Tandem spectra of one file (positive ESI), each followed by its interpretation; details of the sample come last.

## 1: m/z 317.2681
55.054 (I=74) [C4H7+]  67.054 (I=59) [C5H7+]  69.070 (I=100) [C5H9+]  81.070 (I=68) [C6H9+]  83.085 (I=89) [C6H11+]  95.085 (I=55) [C7H11+]  97.101 (I=72) [C7H13+]  109.101 (I=43) [C8H13+]  263.237 (I=43) [C18H31O+ (loss of 3 H2O)]  281.248 (I=41) [C18H33O2+ (loss of 2 H2O)]
Assignment: C18H37O4+; most likely C18H36O4 as [M+H]+. No structure assigned. Likely class: Fatty Acyls. (p = 0.95). Elutes at 5.9 min.

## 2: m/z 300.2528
55.054 (I=13) [C4H7+]  57.070 (I=23) [C4H9+]  62.060 (I=100) [C2H8NO+]  69.070 (I=12) [C5H9+]  86.060 (I=45) [C4H8NO+]  91.061 (I=10)  95.085 (I=11) [C7H11+]  282.242 (I=82) [C17H32NO2+ (loss of H2O)]  282.278 (I=24)  300.253 (I=50) [C17H34NO3+ (precursor)]
Assignment: C17H34NO3+; most likely C17H33NO3 as [M+H]+. No structure assigned. (p = 0.85). Elutes at 7.0 min.
Ranked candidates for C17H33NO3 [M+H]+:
  6% CCCCCCCCCCCCC(=O)CC(=O)NCCO (in silico)
  3% 2-[methyl(tetradecanoyl)amino]acetic acid, CCCCCCCCCCCCCC(=O)N(C)CC(=O)O
  3% CCCCC(=O)CCCCCCCCCC(=O)NCCO (in silico)
  88% other

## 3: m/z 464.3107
67.054 (I=9) [C5H7+]  81.070 (I=16) [C6H9+]  83.060 (I=15) [C4H7N2+]  93.070 (I=9) [C7H9+]  95.060 (I=13) [C5H7N2+]  105.070 (I=9) [C8H9+]  110.071 (I=88) [C5H8N3+]  156.077 (I=16) [C6H10N3O2+]  418.309 (I=9)  464.314 (I=100) [C25H42N3O5+ (precursor)]
Assignment: The ion is C25H42N3O5+. Likely class: Carboxylic acids and derivatives. (p = 0.98). Elutes at 5.2 min.

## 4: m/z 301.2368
55.054 (I=42) [C4H7+]  67.054 (I=57) [C5H7+]  69.070 (I=33) [C5H9+]  81.070 (I=66) [C6H9+]  93.070 (I=29) [C7H9+]  95.085 (I=71) [C7H11+]  109.101 (I=48) [C8H13+ (loss of C9H20O4)]  251.200 (I=100) [C16H27O2+ (loss of CH6O2)]  282.279 (I=36)  283.282 (I=34)
Assignment: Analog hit: a known compound | O=C(O)CCCCCCCCCCC(=O)CCCCC(=O)O | [M+H]+ | delta -13.9793 | +H2 -O. Ion C17H33O4+, neutral C17H32O4. Likely change: a carbonyl reduced to CH2. The scaffold is a hypothesis. Elutes at 6.2 min.

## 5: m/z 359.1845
57.070 (I=71) [C4H9+]  67.054 (I=45) [C5H7+]  81.070 (I=61) [C6H9+]  93.070 (I=36) [C7H9+]  95.049 (I=44) [C6H7O+]  95.085 (I=32) [C7H11+]  257.116 (I=37) [C16H17O3+ (loss of C5H10O2)]  273.112 (I=100) [C16H17O4+ (loss of C5H10O)]  341.174 (I=33) [C21H25O4+ (loss of H2O)]  359.184 (I=46) [C21H27O5+ (precursor)]
Assignment: The ion is C21H27O5+. (p = 0.99). Elutes at 5.7 min.

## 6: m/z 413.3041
81.070 (I=35) [C6H9+]  95.085 (I=33) [C7H11+]  105.070 (I=38) [C8H9+]  107.085 (I=31) [C8H11+]  119.085 (I=40) [C9H11+]  133.101 (I=33) [C10H13+]  145.101 (I=25) [C11H13+]  159.116 (I=30) [C12H15+]  395.293 (I=58) [C27H39O2+ (loss of H2O)]  413.304 (I=100) [C27H41O3+ (precursor)]
Assignment: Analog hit: 9-acetyl-17-hydroxy-10,14-dimethyl-20-oxahexacyclo[11.9.0.0<2,10>.0<4,9>.0<14, 19>.0<19,21>]docosane | CC(=O)C12CCCCC1CC1C3CC4OC45CC(O)CCC5(C)C3CCC12C | [M+H-H2O]+ | delta +44.0262 | +C2H4O. That gives C27H41O3+. The formula is firmer than the structure. Elutes at 5.9 min.

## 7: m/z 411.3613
67.054 (I=5) [C5H7+]  69.070 (I=10) [C5H9+]  81.070 (I=10) [C6H9+]  93.070 (I=5) [C7H9+]  95.085 (I=13) [C7H11+]  109.101 (I=6) [C8H13+]  121.101 (I=6) [C9H13+]  149.096 (I=100) [C10H13O+]  189.128 (I=7) [C13H17O+]  411.362 (I=5) [C29H47O+ (precursor)]
Assignment: The ion is C29H47O+. Likely class: Prenol lipids. (p = 0.92). Elutes at 7.4 min.

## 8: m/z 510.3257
55.054 (I=48) [C4H7+]  67.054 (I=52) [C5H7+]  71.085 (I=41) [C5H11+]  81.070 (I=70) [C6H9+]  93.070 (I=52) [C7H9+]  97.101 (I=42) [C7H13+]  99.080 (I=44) [C6H11O+]  189.112 (I=41) [C9H17O4+]  277.216 (I=100) [C18H29O2+]  295.225 (I=46)
Assignment: The ion is C24H48NO10+. (p = 0.90). Elutes at 5.1 min.

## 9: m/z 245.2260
67.054 (I=21) [C5H7+ (loss of C13H22)]  79.054 (I=18) [C6H7+ (loss of C12H22)]  81.070 (I=25) [C6H9+ (loss of C12H20)]  93.070 (I=21) [C7H9+ (loss of C11H20)]  95.086 (I=24) [C7H11+ (loss of C11H18)]  105.070 (I=18) [C8H9+ (loss of C10H20)]  119.085 (I=23) [C9H11+ (loss of C9H18)]  121.101 (I=22) [C9H13+ (loss of C9H16)]  133.101 (I=31) [C10H13+ (loss of C8H16)]  245.226 (I=100) [C18H29+ (precursor)]
Assignment: The ion is C18H29+. (p = 1.00). Elutes at 6.6 min.

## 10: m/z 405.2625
81.070 (I=74) [C6H9+]  93.070 (I=77) [C7H9+]  95.085 (I=73) [C7H11+]  105.070 (I=100) [C8H9+]  107.085 (I=66) [C8H11+]  119.085 (I=60) [C9H11+]  341.247 (I=74)  369.242 (I=66) [C24H33O3+ (loss of 2 H2O)]  387.252 (I=99) [C24H35O4+ (loss of H2O)]  405.262 (I=74) [C24H37O5+ (precursor)]
Assignment: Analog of Bufalin (CC12CCC(O)CC1CCC1C2CCC2(C)C(c3ccc(=O)oc3)CCC12O); mass difference +18.0106, +H2O. Ion formula C24H37O5+. The link is tentative. Elutes at 5.7 min.

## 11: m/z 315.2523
55.054 (I=27) [C4H7+]  67.054 (I=72) [C5H7+]  69.070 (I=40) [C5H9+]  81.070 (I=97) [C6H9+]  93.070 (I=37) [C7H9+]  95.085 (I=97) [C7H11+]  109.101 (I=42) [C8H13+]  121.101 (I=30) [C9H13+ (loss of C9H22O4)]  261.221 (I=33) [C18H29O+ (loss of 3 H2O)]  279.231 (I=100) [C18H31O2+ (loss of 2 H2O)]
Assignment: The ion is C18H35O4+. Likely class: Fatty Acyls. (p = 1.00). Elutes at 6.2 min.

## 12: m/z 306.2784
55.054 (I=9) [C4H7+]  67.054 (I=11) [C5H7+]  69.070 (I=7) [C5H9+]  76.994 (I=3)  81.070 (I=8) [C6H9+]  83.086 (I=5) [C6H11+]  95.085 (I=4) [C7H11+]  98.060 (I=14) [C5H8NO+]  264.269 (I=7) [C18H34N+ (loss of C2H2O)]  306.279 (I=100) [C20H36NO+ (precursor)]
Assignment: The ion is C20H36NO+. (p = 0.99). Elutes at 7.8 min.

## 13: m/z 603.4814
55.054 (I=19) [C4H7+]  67.054 (I=41) [C5H7+]  69.070 (I=19) [C5H9+]  81.070 (I=60) [C6H9+]  95.085 (I=54) [C7H11+]  109.101 (I=34) [C8H13+]  123.116 (I=20) [C9H15+]  261.220 (I=19) [C18H29O+]  279.231 (I=100) [C18H31O2+]  297.242 (I=74) [C18H33O3+]
Assignment: C34H67O8+; most likely C34H66O8 as [M+H]+. No structure assigned. Likely class: Fatty Acyls. (p = 0.92). Elutes at 6.7 min.

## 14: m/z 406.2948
81.070 (I=7) [C6H9+]  95.085 (I=9) [C7H11+]  107.085 (I=7) [C8H11+]  119.085 (I=9) [C9H11+]  145.101 (I=8) [C11H13+]  157.101 (I=8) [C12H13+]  159.117 (I=9) [C12H15+]  335.236 (I=17) [C24H31O+ (loss of H9NO3)]  353.246 (I=52) [C24H33O2+ (loss of 2 H2O + NH3)]  371.257 (I=100) [C24H35O3+ (loss of H2O + NH3)]
Assignment: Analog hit: 3-Dehydrocholic acid | CC(CCC(=O)O)C1CCC2C3C(O)CC4CC(=O)CCC4(C)C3CC(O)C12C | [M+NH4]+ | delta -18.0106 | -H2O. That gives C24H40NO4+. Treat the relationship as a lead only. Elutes at 5.3 min.

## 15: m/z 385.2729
55.054 (I=14) [C4H7+]  81.070 (I=17) [C6H9+]  93.070 (I=15) [C7H9+]  95.085 (I=17) [C7H11+]  105.070 (I=14) [C8H9+]  121.101 (I=15) [C9H13+]  145.101 (I=20) [C11H13+]  251.179 (I=23) [C19H23+ (loss of C6H14O3)]  367.262 (I=60) [C25H35O2+ (loss of H2O)]  385.273 (I=100) [C25H37O3+ (precursor)]
Assignment: The ion is C25H37O3+. Likely class: Steroids and steroid derivatives. (p = 1.00). Elutes at 5.9 min.

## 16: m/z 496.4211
89.060 (I=100)  98.984 (I=8)  133.086 (I=60)  177.112 (I=22)  283.175 (I=93) [C12H27O7+]  291.902 (I=7)
Assignment: C26H58NO7+; most likely C26H54O7 as [M+NH4]+. No structure assigned. Likely class: Organooxygen compounds. (p = 0.91). Elutes at 8.6 min.
Ranked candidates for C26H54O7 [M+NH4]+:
  30% 3,6,9,12,15,18-Hexaoxadotriacontan-1-ol, CCCCCCCCCCCCCCOCCOCCOCCOCCOCCOCCO
  7% CCCCCCCCCCCCC(C)OCCOCCOCCOCCOCCOCCO (in silico)
  63% other

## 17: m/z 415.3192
81.070 (I=10) [C6H9+]  93.070 (I=8) [C7H9+]  95.085 (I=8) [C7H11+]  105.070 (I=11) [C8H9+]  107.085 (I=11) [C8H11+]  119.085 (I=100) [C9H11+]  133.101 (I=7) [C10H13+]  145.101 (I=8) [C11H13+]  397.309 (I=43) [C27H41O2+ (loss of H2O)]  415.318 (I=12) [C27H43O3+ (precursor)]
Assignment: The ion is C27H43O3+. Likely class: Steroids and steroid derivatives. (p = 1.00). Elutes at 6.1 min.

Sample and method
Organism: Mus musculus
Mass spectrometer: Q Exactive
Extract: 70% methanol
Genotype: wild type
Material: feces
Dataset: BAAT knockout mouse metabolome
Accession: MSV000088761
